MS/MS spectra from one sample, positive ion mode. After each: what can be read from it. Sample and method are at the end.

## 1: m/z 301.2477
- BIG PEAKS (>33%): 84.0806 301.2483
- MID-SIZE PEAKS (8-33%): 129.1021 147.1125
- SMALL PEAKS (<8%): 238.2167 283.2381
[M+H]+ of C16H32N2O3. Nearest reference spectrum Lys-C10:0, CCCCCCCCCC(=O)NC(CCCCN)C(=O)O; the fit is partial, so an isomer is as likely. Alternative with the same formula: C10:0 N-Acyl Lysine (CCCCCCCCCC(=O)NCCCCC(N)C(=O)O). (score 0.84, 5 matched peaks). Observed at 7.1 min.
Peak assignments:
84.0806 C5H10N+
129.1021 C6H13N2O+ loss of C10H20O2
147.1125 C6H15N2O2+ loss of C10H18O
238.2167 C15H28NO+ loss of CH5NO2
283.2381 C16H31N2O2+ loss of H2O
301.2483 precursor

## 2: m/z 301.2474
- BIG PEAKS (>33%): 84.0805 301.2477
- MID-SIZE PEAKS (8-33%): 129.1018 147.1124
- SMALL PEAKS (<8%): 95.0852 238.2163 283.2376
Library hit: Lys-C10:0; C16H32N2O3; [M+H]+; CCCCCCCCCC(=O)NC(CCCCN)C(=O)O. Could also be C10:0 N-Acyl Lysine (CCCCCCCCCC(=O)NCCCCC(N)C(=O)O). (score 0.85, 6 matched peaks). Observed at 7.1 min.
Peak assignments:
84.0805 C5H10N+
95.0852 C7H11+
129.1018 C6H13N2O+ loss of C10H20O2
147.1124 C6H15N2O2+ loss of C10H18O
238.2163 C15H28NO+ loss of CH5NO2
283.2376 C16H31N2O2+ loss of H2O
301.2477 precursor

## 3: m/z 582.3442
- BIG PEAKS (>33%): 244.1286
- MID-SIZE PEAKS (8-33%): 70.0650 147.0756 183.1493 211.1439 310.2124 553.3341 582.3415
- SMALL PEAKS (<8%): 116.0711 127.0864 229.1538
Unknown. Observed at 7.1 min.

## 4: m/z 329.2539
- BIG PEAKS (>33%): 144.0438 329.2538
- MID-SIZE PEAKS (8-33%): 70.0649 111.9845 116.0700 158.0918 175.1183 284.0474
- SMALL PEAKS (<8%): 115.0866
Likely formula C16H32N4O3 ([M+H]+, ion C16H33N4O3+). Class: Carboxylic acids and derivatives. (p = 0.93). Observed at 7.3 min.
Structure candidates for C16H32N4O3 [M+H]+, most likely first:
C10:0 N-Acyl Arginine, CCCCCCCCCC(=O)NC(CCCNC(=N)N)C(=O)O (in silico), p=13%
none of these, p=87%
Peak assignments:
70.0649 C4H8N+
115.0866 C5H11N2O+
116.0700 C5H10NO2+
144.0438 C9H6NO+ loss of C7H27N3O2
158.0918 C6H12N3O2+ loss of C10H21NO
175.1183 C6H15N4O2+ loss of C10H18O
329.2538 precursor

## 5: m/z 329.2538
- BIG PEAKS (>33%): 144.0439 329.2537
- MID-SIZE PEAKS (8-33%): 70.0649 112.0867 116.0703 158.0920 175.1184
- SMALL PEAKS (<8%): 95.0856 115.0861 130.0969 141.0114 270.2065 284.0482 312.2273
Likely formula C16H32N4O3 ([M+H]+, ion C16H33N4O3+). (p = 0.98). Observed at 7.3 min.
Structure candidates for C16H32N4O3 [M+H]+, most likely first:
C10:0 N-Acyl Arginine, CCCCCCCCCC(=O)NC(CCCNC(=N)N)C(=O)O (in silico), p=13%
none of these, p=87%
Peak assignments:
70.0649 C4H8N+
95.0856 C7H11+
112.0867 C5H10N3+
115.0861 C5H11N2O+
116.0703 C5H10NO2+
130.0969 C5H12N3O+ loss of C11H21NO2
144.0439 C9H6NO+ loss of C7H27N3O2
158.0920 C6H12N3O2+ loss of C10H21NO
175.1184 C6H15N4O2+ loss of C10H18O
270.2065 C15H28NO3+ loss of CH5N3
312.2273 C16H30N3O3+ loss of NH3
329.2537 precursor

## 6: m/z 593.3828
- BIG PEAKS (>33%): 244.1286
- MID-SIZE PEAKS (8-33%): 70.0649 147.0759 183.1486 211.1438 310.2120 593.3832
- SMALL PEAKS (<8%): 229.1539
No annotation. Observed at 7.5 min.

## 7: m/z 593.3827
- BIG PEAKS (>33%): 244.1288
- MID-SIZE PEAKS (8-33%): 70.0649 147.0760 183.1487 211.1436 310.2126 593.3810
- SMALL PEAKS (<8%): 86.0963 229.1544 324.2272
Unassigned. Observed at 7.5 min.

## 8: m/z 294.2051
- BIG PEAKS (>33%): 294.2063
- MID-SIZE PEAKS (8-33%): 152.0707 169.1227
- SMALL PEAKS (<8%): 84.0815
Ion formula C17H28NO3+; adduct and structure open. (p = 0.99). Observed at 7.6 min.
Peak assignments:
84.0815 C5H10N+
152.0707 C8H10NO2+ loss of C9H18O
169.1227 C10H17O2+ loss of C7H11NO
294.2063 precursor

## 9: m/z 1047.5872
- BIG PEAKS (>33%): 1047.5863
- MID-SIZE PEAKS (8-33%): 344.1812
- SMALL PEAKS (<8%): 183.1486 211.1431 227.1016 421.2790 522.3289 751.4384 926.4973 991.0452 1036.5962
Unknown. Observed at 7.9 min.

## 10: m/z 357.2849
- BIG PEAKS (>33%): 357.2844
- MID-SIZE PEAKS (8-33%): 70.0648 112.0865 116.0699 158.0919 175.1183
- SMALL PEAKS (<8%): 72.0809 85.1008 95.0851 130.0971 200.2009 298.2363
Formula C18H36N4O3, ion [M+H]+. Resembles Arg-C12:0 (CCCCCCCCCCCC(=O)NC(CCCN=C(N)N)C(=O)O) but not peak for peak; possibly an isomer. Branching and double-bond position are not determined by this spectrum. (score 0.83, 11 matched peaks). Observed at 8.9 min.
Peak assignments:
70.0648 C4H8N+
72.0809 C4H10N+
85.1008 C6H13+
95.0851 C7H11+
112.0865 C5H10N3+
116.0699 C5H10NO2+
130.0971 C5H12N3O+
158.0919 C6H12N3O2+ loss of C12H25NO
175.1183 C6H15N4O2+ loss of C12H22O
200.2009 C12H26NO+ loss of C6H11N3O2
298.2363 C17H32NO3+ loss of CH5N3
357.2844 precursor

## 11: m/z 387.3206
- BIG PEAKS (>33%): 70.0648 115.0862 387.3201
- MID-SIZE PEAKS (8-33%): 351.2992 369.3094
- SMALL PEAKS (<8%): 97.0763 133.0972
Tentative: 3-hydroxyhexadecanoyl ornithine (C21H42N2O4, [M+H]+), C(CN)CC(NC(=O)CC(O)CCCCCCCCCCCCC)C(=O)O, or a close isomer. Alternative with the same formula: (3-hydroxypentadecanoyl)lysine. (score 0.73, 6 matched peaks). Observed at 10.2 min.
Peak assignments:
70.0648 C4H8N+
115.0862 C5H11N2O+
133.0972 C5H13N2O2+
351.2992 C21H39N2O2+ loss of 2 H2O
369.3094 C21H41N2O3+ loss of H2O
387.3201 precursor

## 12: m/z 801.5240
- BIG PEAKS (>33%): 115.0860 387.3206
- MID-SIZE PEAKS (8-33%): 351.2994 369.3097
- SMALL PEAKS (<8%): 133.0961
No annotation. Observed at 10.2 min.

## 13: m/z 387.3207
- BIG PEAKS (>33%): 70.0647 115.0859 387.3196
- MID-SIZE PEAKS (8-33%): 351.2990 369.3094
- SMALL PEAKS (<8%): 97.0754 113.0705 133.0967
Level 3: C21H42N2O4 | [M+H]+ | 3-hydroxyhexadecanoyl ornithine or isomer | CCCCCCCCCCCCCC(O)CC(=O)NC(CCCN)C(=O)O The spectrum does not place double bonds or branches. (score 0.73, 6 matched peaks) May be an in-source fragment of scan 12. Observed at 10.3 min.
Peak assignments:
70.0647 C4H8N+
113.0705 C5H9N2O+
115.0859 C5H11N2O+
133.0967 C5H13N2O2+
351.2990 C21H39N2O2+ loss of 2 H2O
369.3094 C21H41N2O3+ loss of H2O
387.3196 precursor

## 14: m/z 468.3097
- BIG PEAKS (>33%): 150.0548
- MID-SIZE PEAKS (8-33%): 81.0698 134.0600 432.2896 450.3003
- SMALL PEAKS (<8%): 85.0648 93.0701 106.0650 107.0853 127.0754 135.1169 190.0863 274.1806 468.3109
Likely formula C29H41NO4 ([M+H]+, ion C29H42NO4+). (p = 0.90). Observed at 13.2 min.
Structure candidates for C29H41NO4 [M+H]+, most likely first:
Xanthomonic acid, CC(=CCCC(C)=CCc1cc(C(=O)O)ccc1N)CCC=C(C)CCC=C(C)CCC(=O)O, p=48%
none of these, p=52%
Peak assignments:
81.0698 C6H9+
85.0648 C5H9O+
93.0701 C7H9+
106.0650 C7H8N+
107.0853 C8H11+
127.0754 C7H11O2+
134.0600 C8H8NO+
135.1169 C10H15+
150.0548 C8H8NO2+
190.0863 C11H12NO2+
274.1806 C17H24NO2+ loss of C12H18O2
432.2896 C29H38NO2+ loss of 2 H2O
450.3003 C29H40NO3+ loss of H2O
468.3109 precursor

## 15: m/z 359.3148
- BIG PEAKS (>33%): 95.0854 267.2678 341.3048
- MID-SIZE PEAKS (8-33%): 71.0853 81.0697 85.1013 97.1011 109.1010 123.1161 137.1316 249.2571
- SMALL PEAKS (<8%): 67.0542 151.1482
Tentative: MG 18:0 (C21H42O4, [M+H]+). Branching and the place of the chain on the backbone are not determined. Observed at 16.3 min.
Peak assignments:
67.0542 C5H7+
71.0853 C5H11+
81.0697 C6H9+
85.1013 C6H13+
95.0854 C7H11+
97.1011 C7H13+
109.1010 C8H13+
123.1161 C9H15+
137.1316 C10H17+
151.1482 C11H19+
249.2571 C18H33+ loss of C3H10O4
267.2678 C18H35O+ loss of C3H8O3
341.3048 C21H41O3+ loss of H2O

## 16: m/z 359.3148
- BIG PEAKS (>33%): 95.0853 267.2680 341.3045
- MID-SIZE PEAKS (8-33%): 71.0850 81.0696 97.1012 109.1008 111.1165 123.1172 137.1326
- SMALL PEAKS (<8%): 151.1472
Level 3: C21H42O4 | [M+H]+ | MG 18:0 or isomer. Observed at 16.3 min.
Peak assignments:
71.0850 C5H11+
81.0696 C6H9+
95.0853 C7H11+
97.1012 C7H13+
109.1008 C8H13+
111.1165 C8H15+
123.1172 C9H15+
137.1326 C10H17+
151.1472 C11H19+
267.2680 C18H35O+ loss of C3H8O3
341.3045 C21H41O3+ loss of H2O

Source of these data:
Sample origin: Burkholderia multivorans
Acquired on: impact II
Extract: solid-phase extraction
Medium: LB
Strain: CF2
Time: 48 h
Dataset: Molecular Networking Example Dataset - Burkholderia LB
Keywords: Burkholderia, ornibactin
MassIVE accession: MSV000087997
